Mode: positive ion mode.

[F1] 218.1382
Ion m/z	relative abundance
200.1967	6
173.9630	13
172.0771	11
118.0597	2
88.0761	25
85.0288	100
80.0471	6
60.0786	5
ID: Ion formula C10H20NO4+; adduct and structure open. RT 9.3 min.
Peak assignments: 88.0761 C4H10NO+ loss of C6H10O3 | 85.0288 C4H5O2+ loss of C6H15NO2

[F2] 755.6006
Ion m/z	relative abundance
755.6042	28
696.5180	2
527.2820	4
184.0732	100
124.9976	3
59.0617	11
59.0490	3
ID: Fragments are those of a sphingomyelin. Mass fits SM 38:3;O2, C43H83N2O6P, as [M+H]+. RT 9.5 min.

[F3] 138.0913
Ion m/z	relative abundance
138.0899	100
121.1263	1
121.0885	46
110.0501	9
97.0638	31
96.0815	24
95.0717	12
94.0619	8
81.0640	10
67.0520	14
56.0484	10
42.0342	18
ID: Ion formula C8H12NO+; adduct and structure open. RT 9.8 min.
Peak assignments: 138.0899 C8H12NO+ precursor | 121.0885 C8H11N+• | 97.0638 C6H9O+ loss of C2H3N | 96.0815 C6H10N+ loss of C2H2O | 56.0484 C3H6N+ loss of C5H6O | 42.0342 C2H4N+ loss of C6H8O

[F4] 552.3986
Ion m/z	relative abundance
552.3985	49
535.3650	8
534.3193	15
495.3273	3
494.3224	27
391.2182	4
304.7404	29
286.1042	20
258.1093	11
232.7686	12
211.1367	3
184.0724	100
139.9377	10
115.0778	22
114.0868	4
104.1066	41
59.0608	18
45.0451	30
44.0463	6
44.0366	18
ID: Fragments are those of a lysophosphatidylcholine. Mass fits LPC 20:0, C28H58NO7P, as [M+H]+. RT 9.9 min.
Peak assignments: 552.3985 C28H59NO7P+ precursor | 494.3224 C24H49NO7P+ loss of C4H10 | 286.1042 C9H21NO7P+ | 258.1093 C8H21NO6P+ | 104.1066 C5H14NO+

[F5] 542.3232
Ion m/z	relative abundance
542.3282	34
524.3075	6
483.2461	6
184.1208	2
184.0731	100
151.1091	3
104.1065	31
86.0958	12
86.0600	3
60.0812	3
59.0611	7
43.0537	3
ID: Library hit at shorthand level: LPC 20:5 | C28H48NO7P | [M+H]+. Belongs to lysophosphatidylcholine. RT 10.1 min.
Peak assignments: 542.3282 C28H49NO7P+ precursor | 104.1065 C5H14NO+ | 86.0958 C5H12N+ | 60.0812 C3H10N+

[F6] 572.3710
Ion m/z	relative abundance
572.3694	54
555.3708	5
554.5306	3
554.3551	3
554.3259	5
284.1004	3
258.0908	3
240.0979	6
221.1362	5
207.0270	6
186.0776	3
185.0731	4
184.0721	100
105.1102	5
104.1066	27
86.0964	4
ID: Fragments are those of a lysophosphatidylcholine. Mass fits LPC 22:4, C30H54NO7P, as [M+H]+. RT 10.2 min.
Peak assignments: 572.3694 C30H55NO7P+ precursor | 240.0979 C8H19NO5P+ | 104.1066 C5H14NO+ | 86.0964 C5H12N+

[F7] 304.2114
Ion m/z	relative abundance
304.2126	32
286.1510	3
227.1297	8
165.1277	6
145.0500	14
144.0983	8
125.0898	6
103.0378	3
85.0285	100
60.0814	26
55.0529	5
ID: CAR 8:0;O, C15H29NO5, [M+H]+; acylcarnitine by its class-specific fragments. RT 10.2 min.
Peak assignments: 304.2126 C15H30NO5+ precursor | 165.1277 C11H17O+ loss of C4H13NO4 | 145.0500 C6H9O4+ loss of C9H21NO | 85.0285 C4H5O2+ | 60.0814 C3H10N+

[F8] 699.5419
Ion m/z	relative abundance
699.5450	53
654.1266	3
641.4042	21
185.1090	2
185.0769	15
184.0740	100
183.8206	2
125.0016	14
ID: SM 34:3;O2, C39H75N2O6P, [M+H]+; sphingomyelin by its class-specific fragments. RT 10.5 min.

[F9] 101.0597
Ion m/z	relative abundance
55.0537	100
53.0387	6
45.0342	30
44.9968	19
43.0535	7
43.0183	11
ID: Likely formula C5H8O2 ([M+H]+, ion C5H9O2+). RT 11.1 min.
Peak assignments: 55.0537 C4H7+ loss of CH2O2 | 53.0387 C4H5+ loss of CH4O2 | 45.0342 C2H5O+ loss of C3H4O | 44.9968 CHO2+ loss of C4H8 | 43.0535 C3H7+ loss of C2H2O2 | 43.0183 C2H3O+ loss of C3H6O

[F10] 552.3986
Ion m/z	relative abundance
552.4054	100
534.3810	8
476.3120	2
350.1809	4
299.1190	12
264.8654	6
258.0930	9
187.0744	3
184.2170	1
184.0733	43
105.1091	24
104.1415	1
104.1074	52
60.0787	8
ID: Level 3: LPC 20:0 | C28H58NO7P | [M+H]+. The spectrum gives chain length, not branching or attachment site. RT 11.8 min.
Peak assignments: 552.4054 C28H59NO7P+ precursor | 187.0744 C12H11O2+ | 104.1074 C5H14NO+

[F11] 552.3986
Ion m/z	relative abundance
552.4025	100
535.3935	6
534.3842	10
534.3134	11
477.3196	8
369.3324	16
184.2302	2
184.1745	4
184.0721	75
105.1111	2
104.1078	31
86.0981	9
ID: Lipid: LPC 20:0 (C28H58NO7P, [M+H]+). RT 11.8 min.

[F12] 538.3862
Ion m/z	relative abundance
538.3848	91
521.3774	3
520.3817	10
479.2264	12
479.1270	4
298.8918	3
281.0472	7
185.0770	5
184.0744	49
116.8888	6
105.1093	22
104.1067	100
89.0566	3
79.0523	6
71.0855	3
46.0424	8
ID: Level 3: LPC 19:0 | C27H56NO7P | [M+H]+. RT 11.9 min.
Peak assignments: 538.3848 C27H57NO7P+ precursor | 104.1067 C5H14NO+

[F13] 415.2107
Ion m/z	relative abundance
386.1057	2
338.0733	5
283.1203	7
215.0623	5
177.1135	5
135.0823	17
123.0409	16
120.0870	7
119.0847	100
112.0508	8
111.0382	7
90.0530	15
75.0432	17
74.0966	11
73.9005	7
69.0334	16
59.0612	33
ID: Ion formula C24H31O6+; adduct and structure open. RT 27.8 min.
Ranked candidates for C24H30O6 [M+H]+: Austinoneol, C=C1C2(C)CC3=C(C)C4(C=CC(=O)OC4(C)C)CCC3(C)C1(C(=O)OC)C(=O)C2O: 0.18 | not listed: 0.82
Peak assignments: 119.0847 C9H11+ | 75.0432 C3H7O2+ | 69.0334 C4H5O+

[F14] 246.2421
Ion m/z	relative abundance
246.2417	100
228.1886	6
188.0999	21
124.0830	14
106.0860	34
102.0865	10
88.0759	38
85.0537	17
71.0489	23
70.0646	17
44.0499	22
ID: Ion formula C14H32NO2+; adduct and structure open. RT 39.3 min.
Ranked candidates: Myristic acid, CCCCCCCCCCCCCC(=O)O as [M+NH4]+: 0.30 | 2-[decyl(2-hydroxyethyl)amino]ethanol, CCCCCCCCCCN(CCO)CCO as [M+H]+: 0.05 | not listed: 0.65
Peak assignments: 246.2417 C14H32NO2+ precursor | 106.0860 C4H12NO2+ loss of C10H20 | 88.0759 C4H10NO+ loss of C10H22O | 71.0489 C4H7O+ loss of C10H25NO | 70.0646 C4H8N+ loss of C10H24O2 | 44.0499 C2H6N+

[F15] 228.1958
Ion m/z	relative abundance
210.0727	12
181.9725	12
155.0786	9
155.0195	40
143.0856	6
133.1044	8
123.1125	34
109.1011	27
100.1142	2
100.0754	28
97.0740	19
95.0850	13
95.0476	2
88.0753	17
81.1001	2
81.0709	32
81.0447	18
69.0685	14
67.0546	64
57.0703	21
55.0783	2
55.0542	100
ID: Ion formula C13H26NO2+; adduct and structure open. RT 41.4 min.
Peak assignments: 109.1011 C8H13+ loss of C5H13NO2 | 100.0754 C5H10NO+ loss of C8H16O | 95.0850 C7H11+ loss of C6H15NO2 | 88.0753 C4H10NO+ loss of C9H16O | 67.0546 C5H7+ loss of C8H19NO2 | 57.0703 C4H9+ loss of C9H17NO2 | 55.0542 C4H7+ loss of C9H19NO2

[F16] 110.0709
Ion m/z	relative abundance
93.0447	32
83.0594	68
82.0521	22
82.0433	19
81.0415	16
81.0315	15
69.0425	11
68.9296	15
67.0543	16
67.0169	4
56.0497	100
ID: Likely formula C5H7N3 ([M+H]+, ion C5H8N3+). RT 43.4 min.
Ranked candidates for C5H7N3 [M+H]+: 2-(1H-imidazol-5-yl)ethenamine, NC=Cc1cnc[nH]1: 0.06 | 3,4-diaminopyridine, N=c1cc[nH]cc1N: 0.04 | not listed: 0.90
Peak assignments: 93.0447 C5H5N2+ loss of NH3 | 83.0594 C4H7N2+ loss of HCN | 81.0315 C3H3N3+• | 56.0497 C3H6N+ loss of C2H2N2

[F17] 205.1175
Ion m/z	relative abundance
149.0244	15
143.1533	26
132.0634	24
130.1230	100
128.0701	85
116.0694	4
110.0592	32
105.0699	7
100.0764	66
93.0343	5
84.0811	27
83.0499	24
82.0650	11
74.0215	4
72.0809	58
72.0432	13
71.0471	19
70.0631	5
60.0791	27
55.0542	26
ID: Ion formula C8H17N2O4+; adduct and structure open. RT 44.2 min.
Peak assignments: 130.1230 C7H16NO+ loss of CHNO3 | 128.0701 C6H10NO2+ loss of C2H7NO2 | 116.0694 C5H10NO2+ loss of C3H7NO2 | 110.0592 C6H8NO+ loss of C2H9NO3 | 100.0764 C5H10NO+ loss of C3H7NO3 | 84.0811 C5H10N+ loss of C3H7NO4 | 82.0650 C5H8N+ loss of C3H9NO4 | 72.0809 C4H10N+ loss of C4H7NO4 | 55.0542 C4H7+ loss of C4H10N2O4

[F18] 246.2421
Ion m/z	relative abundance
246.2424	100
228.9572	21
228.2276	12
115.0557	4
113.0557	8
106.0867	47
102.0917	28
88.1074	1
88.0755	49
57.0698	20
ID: Ion formula C14H32NO2+; adduct and structure open. RT 45.9 min.
Peak assignments: 246.2424 C14H32NO2+ precursor | 57.0698 C4H9+ loss of C10H23NO2

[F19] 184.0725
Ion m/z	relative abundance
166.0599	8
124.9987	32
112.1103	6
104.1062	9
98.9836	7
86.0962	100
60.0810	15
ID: Ion formula C5H15NO4P+; adduct and structure open. RT 47.5 min.
Peak assignments: 124.9987 C2H6O4P+ loss of C3H9N | 104.1062 C5H14NO+ loss of HPO3 | 98.9836 H4O4P+ loss of C5H11N | 86.0962 C5H12N+ loss of H3PO4 | 60.0810 C3H10N+ loss of C2H5O4P

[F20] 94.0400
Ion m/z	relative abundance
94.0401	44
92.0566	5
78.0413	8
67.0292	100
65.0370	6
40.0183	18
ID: Ion formula C4H4N3+; adduct and structure open. RT 103.7 min.
Peak assignments: 94.0401 C4H4N3+ precursor | 67.0292 C3H3N2+ loss of HCN | 40.0183 C2H2N+ loss of C2H2N2

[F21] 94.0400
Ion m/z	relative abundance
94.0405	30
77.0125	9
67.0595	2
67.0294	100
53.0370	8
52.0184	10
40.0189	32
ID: Likely formula C4H3N3 ([M+H]+, ion C4H4N3+). RT 106.6 min.
Peak assignments: 94.0405 C4H4N3+ precursor | 77.0125 C4HN2+ loss of NH3 | 67.0294 C3H3N2+ loss of HCN | 52.0184 C3H2N+ loss of CH2N2 | 40.0189 C2H2N+ loss of C2H2N2

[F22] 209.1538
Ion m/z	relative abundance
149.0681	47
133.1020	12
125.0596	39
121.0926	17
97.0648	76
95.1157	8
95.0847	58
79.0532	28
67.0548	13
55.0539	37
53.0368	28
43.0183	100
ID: Ion formula C13H21O2+; adduct and structure open. RT 107.5 min.
Peak assignments: 125.0596 C7H9O2+ loss of C6H12 | 97.0648 C6H9O+ loss of C7H12O | 95.0847 C7H11+ loss of C6H10O2 | 79.0532 C6H7+ loss of C7H14O2 | 67.0548 C5H7+ loss of C8H14O2 | 55.0539 C4H7+ loss of C9H14O2 | 43.0183 C2H3O+ loss of C11H18O

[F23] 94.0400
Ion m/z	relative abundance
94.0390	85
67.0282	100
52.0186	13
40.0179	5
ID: Likely formula C4H3N3 ([M+H]+, ion C4H4N3+). RT 107.6 min.
Peak assignments: 94.0390 C4H4N3+ precursor | 67.0282 C3H3N2+ loss of HCN | 52.0186 C3H2N+ loss of CH2N2 | 40.0179 C2H2N+ loss of C2H2N2

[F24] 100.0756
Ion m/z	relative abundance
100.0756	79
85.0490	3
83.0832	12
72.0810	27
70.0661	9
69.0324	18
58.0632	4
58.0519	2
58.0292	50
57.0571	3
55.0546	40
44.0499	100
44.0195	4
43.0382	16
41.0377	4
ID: Likely formula C5H9NO ([M+H]+, ion C5H10NO+). RT 109.2 min.
Peak assignments: 100.0756 C5H10NO+ precursor | 72.0810 C4H10N+ loss of CO | 69.0324 C4H5O+ loss of CH5N | 58.0292 C2H4NO+ loss of C3H6 | 55.0546 C4H7+ loss of CH3NO | 44.0499 C2H6N+ loss of C3H4O

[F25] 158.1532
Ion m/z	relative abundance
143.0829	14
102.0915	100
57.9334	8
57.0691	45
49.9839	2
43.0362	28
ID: Likely formula C9H19NO ([M+H]+, ion C9H20NO+). RT 111.8 min.
Ranked candidates for C9H19NO [M+H]+: N,N-dibutylformamide, CCCCN(C=O)CCCC: 0.12 | N-tert-butyl-2,2-dimethylpropanamide, CC(C)(C)NC(=O)C(C)(C)C: 0.07 | not listed: 0.81
Peak assignments: 102.0915 C5H12NO+ loss of C4H8 | 57.0691 C4H9+ loss of C5H11NO

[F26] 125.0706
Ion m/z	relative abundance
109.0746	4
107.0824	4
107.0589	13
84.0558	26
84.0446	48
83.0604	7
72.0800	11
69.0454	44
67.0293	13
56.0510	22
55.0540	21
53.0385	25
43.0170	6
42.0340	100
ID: Ion formula C6H9N2O+; adduct and structure open. RT 113.2 min.
Peak assignments: 84.0446 C4H6NO+ loss of C2H3N | 83.0604 C4H7N2+ loss of C2H2O | 69.0454 C3H5N2+ loss of C3H4O | 67.0293 C3H3N2+ loss of C3H6O | 55.0540 C4H7+ loss of C2H2N2O | 53.0385 C4H5+ loss of C2H4N2O | 43.0170 C2H3O+ loss of C4H6N2 | 42.0340 C2H4N+ loss of C4H5NO

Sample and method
Organism: Homo sapiens
Instrument: 6545 Q-TOF LC/MS
Study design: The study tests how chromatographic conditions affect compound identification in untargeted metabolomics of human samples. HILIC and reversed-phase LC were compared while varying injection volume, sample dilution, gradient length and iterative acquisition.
Run details: dose: 10 uL injection
Data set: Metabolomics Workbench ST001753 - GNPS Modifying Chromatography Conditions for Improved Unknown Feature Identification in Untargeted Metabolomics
